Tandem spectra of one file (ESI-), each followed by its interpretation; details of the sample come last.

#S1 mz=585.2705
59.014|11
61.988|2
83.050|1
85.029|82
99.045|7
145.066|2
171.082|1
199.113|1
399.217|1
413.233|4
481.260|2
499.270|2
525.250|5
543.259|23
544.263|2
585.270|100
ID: Likely formula C32H42O10 ([M-H]-, ion C32H41O10-). CE 27.5.
Assigned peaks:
  585.270 C32H41O10- (precursor)
  525.250 C30H37O8- (loss of C2H4O2)
  413.233 C25H33O5- (loss of C7H8O5)
  99.045 C5H7O2-
  85.029 C4H5O2-
  59.014 C2H3O2-

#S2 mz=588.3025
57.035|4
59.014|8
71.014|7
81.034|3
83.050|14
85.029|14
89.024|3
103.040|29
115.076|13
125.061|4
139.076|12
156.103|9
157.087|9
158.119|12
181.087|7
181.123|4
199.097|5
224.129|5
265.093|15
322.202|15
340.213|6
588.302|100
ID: Composition C28H46NO12-; not identified further. CE 27.5.
Assigned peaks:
  588.302 C28H46NO12- (precursor)
  224.129 C12H18NO3-
  199.097 C10H15O4-
  181.123 C11H17O2-
  181.087 C10H13O3-
  158.119 C8H16NO2-
  157.087 C8H13O3-
  156.103 C8H14NO2-
  139.076 C8H11O2-
  125.061 C7H9O2-
  115.076 C6H11O2-
  103.040 C4H7O3-
  89.024 C3H5O3-
  85.029 C4H5O2-
  83.050 C5H7O-
  81.034 C5H5O-
  71.014 C3H3O2-
  59.014 C2H3O2-
  57.035 C3H5O-

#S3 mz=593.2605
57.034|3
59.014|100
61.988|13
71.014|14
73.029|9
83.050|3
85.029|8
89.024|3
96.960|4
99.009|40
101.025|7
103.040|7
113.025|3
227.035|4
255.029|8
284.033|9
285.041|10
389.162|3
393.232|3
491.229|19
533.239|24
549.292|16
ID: Composition C30H41O12-; not identified further. CE 27.5.
Assigned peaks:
  533.239 C28H37O10- (loss of C2H4O2)
  491.229 C26H35O9- (loss of C4H6O3)
  285.041 C15H9O6-
  103.040 C4H7O3-
  101.025 C4H5O3-
  99.009 C4H3O3-
  85.029 C4H5O2-
  73.029 C3H5O2-
  71.014 C3H3O2-
  59.014 C2H3O2-

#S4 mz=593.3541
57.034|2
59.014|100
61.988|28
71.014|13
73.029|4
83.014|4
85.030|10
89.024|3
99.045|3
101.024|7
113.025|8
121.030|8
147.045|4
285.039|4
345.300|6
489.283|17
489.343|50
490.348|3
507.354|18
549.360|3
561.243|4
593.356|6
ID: Composition C29H53O12-; not identified further. CE 27.5.
Assigned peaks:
  593.356 C29H53O12- (precursor)
  507.354 C26H51O9- (loss of C3H2O3)
  147.045 C9H7O2-
  121.030 C7H5O2-
  113.025 C5H5O3-
  101.024 C4H5O3-
  85.030 C4H5O2-
  71.014 C3H3O2-
  59.014 C2H3O2-

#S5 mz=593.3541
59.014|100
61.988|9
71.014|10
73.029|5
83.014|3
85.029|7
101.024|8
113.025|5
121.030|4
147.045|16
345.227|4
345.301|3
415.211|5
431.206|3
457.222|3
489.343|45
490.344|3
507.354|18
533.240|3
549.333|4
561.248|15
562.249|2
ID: Likely formula C29H54O12 ([M-H]-, ion C29H53O12-). CE 27.5.
Assigned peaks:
  507.354 C26H51O9- (loss of C3H2O3)
  489.343 C26H49O8- (loss of C3H4O4)
  147.045 C9H7O2-
  113.025 C5H5O3-
  101.024 C4H5O3-
  85.029 C4H5O2-
  73.029 C3H5O2-
  71.014 C3H3O2-
  59.014 C2H3O2-

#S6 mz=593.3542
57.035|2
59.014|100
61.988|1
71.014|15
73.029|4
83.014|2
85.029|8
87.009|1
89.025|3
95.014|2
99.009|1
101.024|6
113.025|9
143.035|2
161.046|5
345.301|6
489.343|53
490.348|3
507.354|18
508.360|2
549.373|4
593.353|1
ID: Likely formula C29H54O12 ([M-H]-, ion C29H53O12-). CE 27.5.
Assigned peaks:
  593.353 C29H53O12- (precursor)
  507.354 C26H51O9- (loss of C3H2O3)
  489.343 C26H49O8- (loss of C3H4O4)
  161.046 C6H9O5-
  113.025 C5H5O3-
  101.024 C4H5O3-
  85.029 C4H5O2-
  73.029 C3H5O2-
  71.014 C3H3O2-
  59.014 C2H3O2-

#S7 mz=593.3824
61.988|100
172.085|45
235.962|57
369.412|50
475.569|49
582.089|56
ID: No annotation. CE 27.5.

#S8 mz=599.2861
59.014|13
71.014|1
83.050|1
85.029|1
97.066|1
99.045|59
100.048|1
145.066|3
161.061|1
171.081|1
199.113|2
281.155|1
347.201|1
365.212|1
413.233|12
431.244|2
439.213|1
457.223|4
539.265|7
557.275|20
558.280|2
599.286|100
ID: Composition C33H43O10-; not identified further. CE 27.5.
Assigned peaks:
  599.286 C33H43O10- (precursor)
  539.265 C31H39O8- (loss of C2H4O2)
  457.223 C26H33O7- (loss of C7H10O3)
  431.244 C25H35O6- (loss of C8H8O4)
  145.066 C10H9O-
  99.045 C5H7O2-
  59.014 C2H3O2-

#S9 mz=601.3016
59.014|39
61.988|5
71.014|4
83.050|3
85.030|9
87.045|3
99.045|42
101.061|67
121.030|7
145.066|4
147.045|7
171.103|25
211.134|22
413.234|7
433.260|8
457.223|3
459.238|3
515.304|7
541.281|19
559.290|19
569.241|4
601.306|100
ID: Composition C33H45O10-; not identified further. CE 27.5.
Assigned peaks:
  601.306 C33H45O10- (precursor)
  541.281 C31H41O8- (loss of C2H4O2)
  515.304 C30H43O7- (loss of C3H2O3)
  457.223 C26H33O7- (loss of C7H12O3)
  433.260 C25H37O6- (loss of C8H8O4)
  413.234 C25H33O5- (loss of C8H12O5)
  211.134 C12H19O3-
  171.103 C9H15O3-
  147.045 C9H7O2-
  145.066 C10H9O-
  121.030 C7H5O2-
  101.061 C5H9O2-
  99.045 C5H7O2-
  87.045 C4H7O2-
  85.030 C4H5O2-
  83.050 C5H7O-
  71.014 C3H3O2-
  59.014 C2H3O2-

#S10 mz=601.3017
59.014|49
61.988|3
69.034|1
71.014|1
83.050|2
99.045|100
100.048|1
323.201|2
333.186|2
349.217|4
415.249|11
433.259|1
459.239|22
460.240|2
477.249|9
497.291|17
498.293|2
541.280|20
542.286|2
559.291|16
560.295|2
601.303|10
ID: Composition C33H45O10-; not identified further. CE 27.5.
Assigned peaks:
  601.303 C33H45O10- (precursor)
  497.291 C30H41O6- (loss of C3H4O4)
  477.249 C26H37O8- (loss of C7H8O2)
  415.249 C25H35O5- (loss of C8H10O5)
  349.217 C24H29O2-
  99.045 C5H7O2-
  59.014 C2H3O2-

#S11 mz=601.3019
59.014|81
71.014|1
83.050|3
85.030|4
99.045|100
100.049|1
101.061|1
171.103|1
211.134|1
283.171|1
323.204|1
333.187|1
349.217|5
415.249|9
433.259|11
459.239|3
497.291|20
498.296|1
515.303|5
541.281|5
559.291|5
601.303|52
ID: Likely formula C33H46O10 ([M-H]-, ion C33H45O10-). CE 27.5.
Assigned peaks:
  601.303 C33H45O10- (precursor)
  559.291 C31H43O9- (loss of C2H2O)
  541.281 C31H41O8- (loss of C2H4O2)
  515.303 C30H43O7- (loss of C3H2O3)
  497.291 C30H41O6- (loss of C3H4O4)
  415.249 C25H35O5- (loss of C8H10O5)
  349.217 C24H29O2-
  99.045 C5H7O2-
  59.014 C2H3O2-

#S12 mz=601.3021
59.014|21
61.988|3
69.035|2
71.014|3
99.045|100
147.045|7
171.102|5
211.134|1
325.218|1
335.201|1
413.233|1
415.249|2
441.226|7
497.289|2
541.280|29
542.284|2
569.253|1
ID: Composition C33H45O10-; not identified further. CE 27.5.
Assigned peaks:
  171.102 C9H15O3-
  147.045 C9H7O2-
  99.045 C5H7O2-
  59.014 C2H3O2-

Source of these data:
Source given for the study: Melia azedarach
Acquired on: Q Exactive
Study: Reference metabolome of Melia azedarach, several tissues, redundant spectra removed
